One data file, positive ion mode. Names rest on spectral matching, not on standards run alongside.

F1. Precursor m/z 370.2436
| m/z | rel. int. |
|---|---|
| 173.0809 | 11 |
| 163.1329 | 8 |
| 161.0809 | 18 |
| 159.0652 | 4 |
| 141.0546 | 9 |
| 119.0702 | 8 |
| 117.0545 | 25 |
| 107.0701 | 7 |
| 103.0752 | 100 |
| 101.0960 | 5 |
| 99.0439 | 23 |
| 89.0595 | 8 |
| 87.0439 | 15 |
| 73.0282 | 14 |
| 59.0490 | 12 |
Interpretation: C16H36NO8+; most likely C16H32O8 as [M+NH4]+. No structure assigned. (p = 0.98). RT = 10.4 min.
Peak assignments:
59.0490 C3H7O+
73.0282 C3H5O2+
87.0439 C4H7O2+
89.0595 C4H9O2+
99.0439 C5H7O2+
101.0960 C6H13O+
103.0752 C5H11O2+
107.0701 C4H11O3+
117.0545 C5H9O3+
119.0702 C5H11O3+
141.0546 C7H9O3+
159.0652 C7H11O4+
161.0809 C7H13O4+
163.1329 C8H19O3+
173.0809 C8H13O4+

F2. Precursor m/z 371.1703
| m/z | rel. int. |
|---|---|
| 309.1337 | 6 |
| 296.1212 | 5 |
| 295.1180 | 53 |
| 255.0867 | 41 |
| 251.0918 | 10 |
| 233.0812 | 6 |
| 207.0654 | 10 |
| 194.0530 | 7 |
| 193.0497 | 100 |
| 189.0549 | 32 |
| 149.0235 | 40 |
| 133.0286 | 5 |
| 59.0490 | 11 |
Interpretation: C18H27O8+; most likely C18H26O8 as [M+H]+. No structure assigned. Class: Benzene and substituted derivatives. (p = 0.97). RT = 10.1 min.
Peak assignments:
59.0490 C3H7O+
133.0286 C8H5O2+
149.0235 C8H5O3+
189.0549 C11H9O3+
193.0497 C10H9O4+
207.0654 C11H11O4+
251.0918 C13H15O5+
255.0867 C12H15O6+
295.1180 C15H19O6+ (C3H8O2 lost)
309.1337 C16H21O6+ (C2H6O2 lost)

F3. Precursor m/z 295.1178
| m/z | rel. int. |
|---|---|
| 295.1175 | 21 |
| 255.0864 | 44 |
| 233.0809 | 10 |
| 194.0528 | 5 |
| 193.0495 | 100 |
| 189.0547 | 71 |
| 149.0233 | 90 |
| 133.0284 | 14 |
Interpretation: Composition C15H19O6+; not identified further. Class: Benzene and substituted derivatives. (p = 0.99). RT = 10.0 min.
Peak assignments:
133.0284 C8H5O2+
149.0233 C8H5O3+
189.0547 C11H9O3+
193.0495 C10H9O4+
233.0809 C13H13O4+ (C2H6O2 lost)
255.0864 C12H15O6+ (C3H4 lost)
295.1175 C15H19O6+ precursor

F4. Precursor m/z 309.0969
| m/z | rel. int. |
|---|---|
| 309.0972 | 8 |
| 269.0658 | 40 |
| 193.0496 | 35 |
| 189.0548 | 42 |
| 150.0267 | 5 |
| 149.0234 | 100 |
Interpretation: Composition C15H17O7+; not identified further. (p = 0.99). RT = 10.3 min.
Peak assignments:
149.0234 C8H5O3+
189.0548 C11H9O3+
193.0496 C10H9O4+
269.0658 C12H13O7+ (C3H4 lost)
309.0972 C15H17O7+ precursor

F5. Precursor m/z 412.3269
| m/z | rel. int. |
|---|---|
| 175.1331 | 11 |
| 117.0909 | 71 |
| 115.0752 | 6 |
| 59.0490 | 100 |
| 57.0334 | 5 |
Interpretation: C20H46NO7+; most likely C20H42O7 as [M+NH4]+. No structure assigned. Class: Organooxygen compounds. (p = 0.99). RT = 10.1 min.
Possible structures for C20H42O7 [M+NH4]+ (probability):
CCOC(C)COC(C)COC(C)COC(C)COC(C)COC(C)CO 0.24
CCOCC(C)OCC(C)OCC(C)OCC(C)OCC(C)OCC(C)O 0.20
not listed 0.56
Peak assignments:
57.0334 C3H5O+
59.0490 C3H7O+
115.0752 C6H11O2+
117.0909 C6H13O2+
175.1331 C9H19O3+

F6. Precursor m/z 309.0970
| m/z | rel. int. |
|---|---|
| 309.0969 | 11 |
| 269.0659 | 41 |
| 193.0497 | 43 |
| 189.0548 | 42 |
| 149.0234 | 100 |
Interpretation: Composition C15H17O7+; not identified further. (p = 0.99). RT = 10.1 min.
Peak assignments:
149.0234 C8H5O3+
189.0548 C11H9O3+
193.0497 C10H9O4+
269.0659 C12H13O7+ (C3H4 lost)
309.0969 C15H17O7+ precursor

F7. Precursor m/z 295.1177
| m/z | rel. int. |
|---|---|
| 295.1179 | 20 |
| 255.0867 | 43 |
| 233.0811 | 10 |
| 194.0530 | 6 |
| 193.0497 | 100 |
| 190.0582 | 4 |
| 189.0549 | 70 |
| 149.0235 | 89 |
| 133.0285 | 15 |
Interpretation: Composition C15H19O6+; not identified further. Class: Benzene and substituted derivatives. (p = 0.99). RT = 10.0 min.
Peak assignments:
133.0285 C8H5O2+
149.0235 C8H5O3+
189.0549 C11H9O3+
193.0497 C10H9O4+
233.0811 C13H13O4+ (C2H6O2 lost)
255.0867 C12H15O6+ (C3H4 lost)
295.1179 C15H19O6+ precursor

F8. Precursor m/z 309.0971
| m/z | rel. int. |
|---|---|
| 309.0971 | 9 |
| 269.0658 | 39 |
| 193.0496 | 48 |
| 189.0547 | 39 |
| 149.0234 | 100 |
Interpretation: Composition C15H17O7+; not identified further. (p = 0.99). RT = 10.1 min.
Peak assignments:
149.0234 C8H5O3+
189.0547 C11H9O3+
193.0496 C10H9O4+
269.0658 C12H13O7+ (C3H4 lost)
309.0971 C15H17O7+ precursor

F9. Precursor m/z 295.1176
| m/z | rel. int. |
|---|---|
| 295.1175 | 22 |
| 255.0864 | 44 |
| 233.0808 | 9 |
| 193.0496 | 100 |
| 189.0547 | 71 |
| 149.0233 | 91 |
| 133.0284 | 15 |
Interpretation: Composition C15H19O6+; not identified further. Class: Benzene and substituted derivatives. (p = 0.99). RT = 10.2 min.
Peak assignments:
133.0284 C8H5O2+
149.0233 C8H5O3+
189.0547 C11H9O3+
193.0496 C10H9O4+
233.0808 C13H13O4+ (C2H6O2 lost)
255.0864 C12H15O6+ (C3H4 lost)
295.1175 C15H19O6+ precursor

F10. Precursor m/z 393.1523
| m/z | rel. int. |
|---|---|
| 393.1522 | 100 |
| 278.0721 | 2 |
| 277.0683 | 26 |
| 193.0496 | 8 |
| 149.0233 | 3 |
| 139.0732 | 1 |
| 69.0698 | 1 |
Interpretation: C18H26NaO8+; most likely C18H26O8 as [M+Na]+. No structure assigned. Class: Benzene and substituted derivatives. (p = 0.98). RT = 10.2 min.
Peak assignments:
69.0698 C5H9+
139.0732 C6H12NaO2+
149.0233 C8H5O3+
193.0496 C10H9O4+
277.0683 C12H14NaO6+
393.1522 C18H26NaO8+ precursor

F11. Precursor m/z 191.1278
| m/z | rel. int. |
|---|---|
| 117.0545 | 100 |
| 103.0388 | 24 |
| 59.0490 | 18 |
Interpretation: C9H19O4+; most likely C9H18O4 as [M+H]+. No structure assigned. (p = 0.95). RT = 10.2 min.
Peak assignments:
59.0490 C3H7O+
103.0388 C4H7O3+ (C5H12O lost)
117.0545 C5H9O3+ (C4H10O lost)

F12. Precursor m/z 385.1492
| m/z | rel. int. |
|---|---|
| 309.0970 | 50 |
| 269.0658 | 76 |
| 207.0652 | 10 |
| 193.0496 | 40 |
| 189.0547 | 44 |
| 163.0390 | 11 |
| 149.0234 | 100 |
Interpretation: C18H25O9+; most likely C18H24O9 as [M+H]+. No structure assigned. Class: Benzene and substituted derivatives. (p = 0.94). RT = 10.3 min.
Peak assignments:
149.0234 C8H5O3+
163.0390 C9H7O3+
189.0547 C11H9O3+
193.0496 C10H9O4+
207.0652 C11H11O4+
269.0658 C12H13O7+
309.0970 C15H17O7+ (C3H8O2 lost)

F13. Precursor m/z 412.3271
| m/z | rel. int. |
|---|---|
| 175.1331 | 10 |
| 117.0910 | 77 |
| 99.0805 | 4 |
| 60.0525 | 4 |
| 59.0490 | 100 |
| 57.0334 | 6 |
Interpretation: C20H46NO7+; most likely C20H42O7 as [M+NH4]+. No structure assigned. Class: Organooxygen compounds. (p = 0.99). RT = 10.0 min.
Possible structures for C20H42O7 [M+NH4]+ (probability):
CCOC(C)COC(C)COC(C)COC(C)COC(C)COC(C)CO 0.24
CCOCC(C)OCC(C)OCC(C)OCC(C)OCC(C)OCC(C)O 0.20
not listed 0.56
Peak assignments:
57.0334 C3H5O+
59.0490 C3H7O+
99.0805 C6H11O+
117.0910 C6H13O2+
175.1331 C9H19O3+

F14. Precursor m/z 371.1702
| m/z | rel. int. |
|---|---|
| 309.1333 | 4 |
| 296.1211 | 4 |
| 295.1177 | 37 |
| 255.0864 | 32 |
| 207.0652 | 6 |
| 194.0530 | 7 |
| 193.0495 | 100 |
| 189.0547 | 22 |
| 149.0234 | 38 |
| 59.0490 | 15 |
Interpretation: C18H27O8+; most likely C18H26O8 as [M+H]+. No structure assigned. Class: Benzene and substituted derivatives. (p = 0.97). RT = 10.1 min.
Peak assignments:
59.0490 C3H7O+
149.0234 C8H5O3+
189.0547 C11H9O3+
193.0495 C10H9O4+
207.0652 C11H11O4+
255.0864 C12H15O6+
295.1177 C15H19O6+ (C3H8O2 lost)
309.1333 C16H21O6+ (C2H6O2 lost)

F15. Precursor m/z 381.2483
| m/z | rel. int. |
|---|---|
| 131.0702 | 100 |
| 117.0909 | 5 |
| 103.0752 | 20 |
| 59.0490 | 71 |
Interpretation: C18H37O8+; most likely C18H36O8 as [M+H]+. No structure assigned. Class: Organooxygen compounds. (p = 0.96). RT = 10.3 min.
Possible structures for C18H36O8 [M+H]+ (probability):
CC(O)COC(C)COC(C)COC(C)COC(C)COC(C)C(=O)O (in silico) 0.18
CC(O)COC(C)COC(C)COC(C)C(=O)OC(C)COC(C)CO 0.05
CC(O)COC(C)COC(C)COC(C)COC(C)COCCC(=O)O 0.03
not listed 0.74
Peak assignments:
59.0490 C3H7O+
103.0752 C5H11O2+
117.0909 C6H13O2+
131.0702 C6H11O3+

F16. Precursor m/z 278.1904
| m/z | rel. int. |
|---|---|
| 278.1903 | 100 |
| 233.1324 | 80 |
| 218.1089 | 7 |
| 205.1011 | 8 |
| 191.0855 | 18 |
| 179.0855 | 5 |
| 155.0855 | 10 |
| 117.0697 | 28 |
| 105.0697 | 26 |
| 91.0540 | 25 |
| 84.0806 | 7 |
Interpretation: [M+H]+, C20H23N, CN(C)CCC=C1c2ccccc2CCc2ccccc21, Amitriptyline [level 2]. Belongs to Dibenzocycloheptenes. RT = 10.4 min.
Peak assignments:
84.0806 C5H10N+
91.0540 C7H7+ benzyl/tropylium
105.0697 C8H9+
117.0697 C9H9+
155.0855 C12H11+
179.0855 C14H11+ (C6H13N lost)
191.0855 C15H11+ (C5H13N lost)
205.1011 C16H13+ (*C=C1c2ccccc2CCc2ccccc21)
233.1324 C18H17+ (C2H7N lost)
278.1903 C20H24N+ precursor

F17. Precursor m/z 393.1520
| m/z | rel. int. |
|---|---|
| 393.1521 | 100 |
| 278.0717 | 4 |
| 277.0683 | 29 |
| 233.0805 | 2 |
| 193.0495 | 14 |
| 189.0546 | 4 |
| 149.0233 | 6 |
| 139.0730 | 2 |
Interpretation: C18H26NaO8+; most likely C18H26O8 as [M+Na]+. No structure assigned. Class: Benzene and substituted derivatives. (p = 0.97). RT = 10.2 min.
Peak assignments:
139.0730 C6H12NaO2+
149.0233 C8H5O3+
189.0546 C11H9O3+
193.0495 C10H9O4+
233.0805 C13H13O4+
277.0683 C12H14NaO6+
393.1521 C18H26NaO8+ precursor

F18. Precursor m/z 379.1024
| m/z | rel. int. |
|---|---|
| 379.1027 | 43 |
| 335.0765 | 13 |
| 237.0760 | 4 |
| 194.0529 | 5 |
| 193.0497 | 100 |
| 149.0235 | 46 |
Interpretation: Ion formula probably C18H19O9+. (p = 0.76). RT = 10.1 min.
Peak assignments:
149.0235 C8H5O3+
193.0497 C10H9O4+
237.0760 C12H13O5+
335.0765 C16H15O8+ (C2H4O lost)
379.1027 C18H19O9+ precursor

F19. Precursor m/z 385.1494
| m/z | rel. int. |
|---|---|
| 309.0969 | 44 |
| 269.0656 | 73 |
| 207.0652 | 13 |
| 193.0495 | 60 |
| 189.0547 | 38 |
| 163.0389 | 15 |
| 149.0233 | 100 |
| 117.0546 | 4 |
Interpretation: C18H25O9+; most likely C18H24O9 as [M+H]+. No structure assigned. Class: Benzene and substituted derivatives. (p = 0.93). RT = 10.3 min.
Peak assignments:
117.0546 C5H9O3+
149.0233 C8H5O3+
163.0389 C9H7O3+
189.0547 C11H9O3+
193.0495 C10H9O4+
207.0652 C11H11O4+
269.0656 C12H13O7+
309.0969 C15H17O7+ (C3H8O2 lost)

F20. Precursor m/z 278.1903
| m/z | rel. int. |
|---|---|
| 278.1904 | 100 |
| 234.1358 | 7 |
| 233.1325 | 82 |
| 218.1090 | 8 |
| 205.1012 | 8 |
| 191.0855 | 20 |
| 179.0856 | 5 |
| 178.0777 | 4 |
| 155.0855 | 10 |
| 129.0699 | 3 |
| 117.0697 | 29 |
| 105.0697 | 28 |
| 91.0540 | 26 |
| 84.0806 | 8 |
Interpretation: [M+H]+, C20H23N, CN(C)CCC=C1c2ccccc2CCc2ccccc21, Amitriptyline [level 2]. Belongs to Benzenoids / Dibenzocycloheptenes. RT = 10.4 min.
Peak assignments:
84.0806 C5H10N+
91.0540 C7H7+ benzyl/tropylium
105.0697 C8H9+
117.0697 C9H9+
129.0699 C10H9+
155.0855 C12H11+
179.0856 C14H11+ (C6H13N lost)
191.0855 C15H11+ (C5H13N lost)
205.1012 C16H13+ (*C=C1c2ccccc2CCc2ccccc21)
233.1325 C18H17+ (C2H7N lost)
278.1904 C20H24N+ precursor

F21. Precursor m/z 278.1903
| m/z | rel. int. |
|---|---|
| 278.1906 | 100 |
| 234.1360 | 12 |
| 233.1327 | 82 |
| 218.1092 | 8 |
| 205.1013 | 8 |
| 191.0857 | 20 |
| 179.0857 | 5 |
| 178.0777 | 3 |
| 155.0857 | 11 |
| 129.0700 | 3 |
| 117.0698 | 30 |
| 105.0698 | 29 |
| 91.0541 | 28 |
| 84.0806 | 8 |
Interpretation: [M+H]+ of Amitriptyline (C20H23N); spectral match. CN(C)CCC=C1c2ccccc2CCc2ccccc21. Compound class: Benzenoids > Dibenzocycloheptenes. RT = 10.2 min.
Peak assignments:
84.0806 C5H10N+
91.0541 C7H7+ benzyl/tropylium
105.0698 C8H9+
117.0698 C9H9+
129.0700 C10H9+
155.0857 C12H11+
179.0857 C14H11+ (C6H13N lost)
191.0857 C15H11+ (C5H13N lost)
205.1013 C16H13+ (*C=C1c2ccccc2CCc2ccccc21)
233.1327 C18H17+ (C2H7N lost)
278.1906 C20H24N+ precursor

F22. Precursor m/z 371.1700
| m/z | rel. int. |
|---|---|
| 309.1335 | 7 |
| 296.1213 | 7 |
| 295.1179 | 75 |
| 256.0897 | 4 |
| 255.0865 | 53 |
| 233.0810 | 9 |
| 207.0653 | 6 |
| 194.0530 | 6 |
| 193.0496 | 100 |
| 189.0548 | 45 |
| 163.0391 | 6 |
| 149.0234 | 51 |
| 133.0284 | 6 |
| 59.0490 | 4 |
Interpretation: C18H27O8+; most likely C18H26O8 as [M+H]+. No structure assigned. Class: Benzene and substituted derivatives. (p = 0.97). RT = 10.0 min.
Peak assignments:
59.0490 C3H7O+
133.0284 C8H5O2+
149.0234 C8H5O3+
163.0391 C9H7O3+
189.0548 C11H9O3+
193.0496 C10H9O4+
207.0653 C11H11O4+
255.0865 C12H15O6+
295.1179 C15H19O6+ (C3H8O2 lost)
309.1335 C16H21O6+ (C2H6O2 lost)

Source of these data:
Source given for the study: environmental samples
Mass spectrometer: Q Exactive
Preparation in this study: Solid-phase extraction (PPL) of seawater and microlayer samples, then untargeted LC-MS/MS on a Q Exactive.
Setting: seaspray mesocosm
Material: filter
Extract: solid-phase extraction (PPL)
Title: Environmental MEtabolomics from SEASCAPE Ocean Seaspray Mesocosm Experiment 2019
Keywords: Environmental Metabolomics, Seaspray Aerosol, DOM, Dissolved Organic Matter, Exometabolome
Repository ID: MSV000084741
